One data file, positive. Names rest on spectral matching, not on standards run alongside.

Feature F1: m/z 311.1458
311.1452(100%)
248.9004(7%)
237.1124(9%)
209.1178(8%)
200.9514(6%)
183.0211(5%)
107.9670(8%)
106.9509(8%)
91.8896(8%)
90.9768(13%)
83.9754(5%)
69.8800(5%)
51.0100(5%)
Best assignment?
Unknown. Elutes at 4.6 min.

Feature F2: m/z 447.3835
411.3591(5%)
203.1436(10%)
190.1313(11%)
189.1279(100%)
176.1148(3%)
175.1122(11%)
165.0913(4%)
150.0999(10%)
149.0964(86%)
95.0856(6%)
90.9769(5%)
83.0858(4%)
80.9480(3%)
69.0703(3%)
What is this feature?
Ion C29H51O3+, likely [M+H]+ of C29H50O3; structure open. Likely class: Prenol lipids. Estimated probability 0.96. Elutes at 5.3 min.
Candidates for C29H50O3 [M+H]+, with the chance of each: 13-hydroxy-alpha-tocopherol, Cc1c(C)c2c(c(C)c1O)CCC(C)(CCCC(C)CCCC(C)CCCC(C)CO)O2: 0.07 | Cc1c(C)c2c(c(C)c1O)CCC(C)(CCCC(C)CCCC(C)CCCC(C)(C)O)O2: 0.05 | Tocopherylquinone, CC1=C(C)C(=O)C(CCC(C)(O)CCCC(C)CCCC(C)CCCC(C)C)=C(C)C1=O: 0.03 | none of these: 0.85
Peak assignments: 95.0856: C7H11+ | 149.0964: C10H13O+ | 175.1122: C12H15O+ | 189.1279: C13H17O+ | 203.1436: C14H19O+

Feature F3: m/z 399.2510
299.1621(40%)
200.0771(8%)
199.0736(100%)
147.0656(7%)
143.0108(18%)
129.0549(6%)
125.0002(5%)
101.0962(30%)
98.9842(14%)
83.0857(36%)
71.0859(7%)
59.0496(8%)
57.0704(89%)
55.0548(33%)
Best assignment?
Ion formula C18H40O7P+; adduct and structure open. Likely class: Organic phosphoric acids and derivatives. Estimated probability 1.00. Elutes at 5.6 min.
Peak assignments: 55.0548: C4H7+ | 57.0704: C4H9+ | 59.0496: C3H7O+ | 71.0859: C5H11+ | 83.0857: C6H11+ | 98.9842: H4O4P+ | 101.0962: C6H13O+ | 125.0002: C2H6O4P+ | 129.0549: C6H9O3+ | 143.0108: C2H8O5P+ | 147.0656: C6H11O4+ | 199.0736: C6H16O5P+ | 299.1621: C12H28O6P+ (loss of C6H12O)

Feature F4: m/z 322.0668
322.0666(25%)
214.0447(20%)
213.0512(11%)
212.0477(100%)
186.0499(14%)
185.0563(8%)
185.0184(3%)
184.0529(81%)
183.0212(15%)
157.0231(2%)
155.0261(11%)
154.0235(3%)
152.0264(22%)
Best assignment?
[M+H]+ of Clopidogrel (C16H16ClNO2S); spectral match. COC(=O)C(c1ccccc1Cl)N1CCc2sccc2C1. (Carboxylic acids and derivatives). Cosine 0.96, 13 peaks. Elutes at 4.4 min.
Peak assignments: 152.0264: C8H7ClN+ (loss of C8H10O2S) | 155.0261: C8H8ClO+ (loss of C8H9NOS) | 183.0212: C9H8ClO2+ (loss of C7H9NS) | 184.0529: C9H11ClNO+ (loss of C7H6OS) | 185.0184: C9H10ClS+ (loss of C7H7NO2) | 186.0499: C12H10S+• | 212.0477: C10H11ClNO2+ (loss of C6H6S) | 214.0447: C10H13ClNS+ (loss of C6H4O2) | 322.0666: C16H17ClNO2S+ precursor

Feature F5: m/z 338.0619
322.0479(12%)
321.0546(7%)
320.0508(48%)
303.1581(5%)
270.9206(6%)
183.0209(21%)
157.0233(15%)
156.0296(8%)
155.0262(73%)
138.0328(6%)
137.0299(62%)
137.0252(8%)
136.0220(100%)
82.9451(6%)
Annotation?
Ion C16H17ClNO3S+, likely [M+H]+ of C16H16ClNO3S; structure open. Likely class: Carboxylic acids and derivatives. Estimated probability 0.99. Elutes at 4.4 min.
Candidates for C16H16ClNO3S [M+H]+, with the chance of each: COC(=O)C(c1ccccc1Cl)N1Cc2ccsc2C(O)C1 (in silico): 0.14 | none of these: 0.86
Peak assignments: 136.0220: C7H6NS+ | 137.0299: C7H7NS+• | 155.0262: C8H8ClO+ (loss of C8H9NO2S) | 183.0209: C9H8ClO2+ (loss of C7H9NOS) | 320.0508: C16H15ClNO2S+ (loss of H2O)

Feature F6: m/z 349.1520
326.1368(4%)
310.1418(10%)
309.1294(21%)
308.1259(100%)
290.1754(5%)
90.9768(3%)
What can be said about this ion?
Unassigned. Elutes at 4.6 min.

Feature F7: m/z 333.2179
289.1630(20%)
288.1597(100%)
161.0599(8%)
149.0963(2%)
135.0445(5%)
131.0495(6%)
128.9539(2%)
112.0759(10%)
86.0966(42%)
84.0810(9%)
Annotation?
Tentative composition C19H29N2O3+. Another ion of the same compound would help confirm this. Estimated probability 0.70. Elutes at 4.6 min.
Peak assignments: 84.0810: C5H10N+ | 86.0966: C5H12N+ | 112.0759: C6H10NO+ | 131.0495: C9H7O+ | 135.0445: C8H7O2+ (loss of C11H22N2O) | 161.0599: C10H9O2+ (loss of C9H20N2O) | 288.1597: C17H22NO3+ (loss of C2H7N)

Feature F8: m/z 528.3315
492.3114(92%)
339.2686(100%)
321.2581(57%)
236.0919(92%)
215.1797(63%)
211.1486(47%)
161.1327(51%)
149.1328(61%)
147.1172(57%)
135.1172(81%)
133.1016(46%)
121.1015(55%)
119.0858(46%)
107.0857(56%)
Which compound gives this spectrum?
Ion C31H46NO6+, likely [M+H]+ of C31H45NO6; structure open. Likely class: Steroids and steroid derivatives. Estimated probability 0.89. Elutes at 4.8 min.
Candidates for C31H45NO6 [M+H]+, with the chance of each: CC(CCC(=O)Nc1ccc(O)c(C(=O)O)c1)C1CCC2C3CCC4CC(O)CCC4(C)C3CC(O)C12C (in silico): 0.15 | CC(CCC(=O)Nc1ccc(O)c(C(=O)O)c1)C1CCC2C3C(O)CC4CC(O)CCC4(C)C3CCC12C: 0.06 | none of these: 0.79
Peak assignments: 107.0857: C8H11+ | 119.0858: C9H11+ | 121.1015: C9H13+ | 133.1016: C10H13+ | 135.1172: C10H15+ | 147.1172: C11H15+ | 149.1328: C11H17+ | 161.1327: C12H17+ | 211.1486: C16H19+ | 215.1797: C16H23+ | 236.0919: C12H14NO4+ | 321.2581: C24H33+ | 339.2686: C24H35O+ (loss of C7H11NO5) | 492.3114: C31H42NO4+ (loss of 2 H2O)

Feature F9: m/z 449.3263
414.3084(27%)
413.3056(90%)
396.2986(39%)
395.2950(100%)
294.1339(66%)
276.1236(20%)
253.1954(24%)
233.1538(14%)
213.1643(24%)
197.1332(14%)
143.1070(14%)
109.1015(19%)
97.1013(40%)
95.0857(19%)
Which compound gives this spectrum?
Ion formula C27H45O5+; adduct and structure open. Likely class: Steroids and steroid derivatives. Estimated probability 0.99. Elutes at 4.7 min.
Peak assignments: 95.0857: C7H11+ | 97.1013: C7H13+ | 109.1015: C8H13+ | 143.1070: C8H15O2+ | 197.1332: C15H17+ | 213.1643: C16H21+ | 233.1538: C15H21O2+ | 395.2950: C27H39O2+ (loss of 3 H2O) | 413.3056: C27H41O3+ (loss of 2 H2O)

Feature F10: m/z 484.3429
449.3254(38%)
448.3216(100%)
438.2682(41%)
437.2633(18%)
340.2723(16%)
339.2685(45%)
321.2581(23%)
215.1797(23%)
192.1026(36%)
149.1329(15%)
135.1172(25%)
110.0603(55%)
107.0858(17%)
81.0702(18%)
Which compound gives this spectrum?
Ion C30H46NO4+, likely [M+H]+ of C30H45NO4; structure open. Likely class: Steroids and steroid derivatives. Estimated probability 0.96. Elutes at 5.0 min.
Candidates for C30H45NO4 [M+H]+, with the chance of each: CC(CCC(=O)Nc1ccccc1O)C1CCC2C3CCC4CC(O)CCC4(C)C3CC(O)C12C (in silico): 0.13 | none of these: 0.87
Peak assignments: 81.0702: C6H9+ | 107.0858: C8H11+ | 110.0603: C6H8NO+ | 135.1172: C10H15+ | 149.1329: C11H17+ | 192.1026: C11H14NO2+ | 215.1797: C16H23+ | 321.2581: C24H33+ (loss of C6H13NO4) | 339.2685: C24H35O+ (loss of C6H11NO3) | 448.3216: C30H42NO2+ (loss of 2 H2O)

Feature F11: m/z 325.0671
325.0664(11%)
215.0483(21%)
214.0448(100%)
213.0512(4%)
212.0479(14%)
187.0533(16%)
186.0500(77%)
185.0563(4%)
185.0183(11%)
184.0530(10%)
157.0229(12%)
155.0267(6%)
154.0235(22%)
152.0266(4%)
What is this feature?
Unassigned. Elutes at 4.4 min.

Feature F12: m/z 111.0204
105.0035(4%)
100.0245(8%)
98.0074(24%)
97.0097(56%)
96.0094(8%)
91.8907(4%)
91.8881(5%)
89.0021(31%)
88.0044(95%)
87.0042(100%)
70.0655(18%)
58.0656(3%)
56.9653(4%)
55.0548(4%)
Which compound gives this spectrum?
No confident match or formula. Elutes at 5.6 min.

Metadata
Organism: Homo sapiens
Instrument: Q Exactive
Study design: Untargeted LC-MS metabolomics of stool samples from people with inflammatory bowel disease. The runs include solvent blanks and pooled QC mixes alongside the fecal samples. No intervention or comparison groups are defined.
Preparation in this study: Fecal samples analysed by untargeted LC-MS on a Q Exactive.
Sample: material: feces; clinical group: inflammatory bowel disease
Data set: IBD Stool Samples Metabolomics
Keywords: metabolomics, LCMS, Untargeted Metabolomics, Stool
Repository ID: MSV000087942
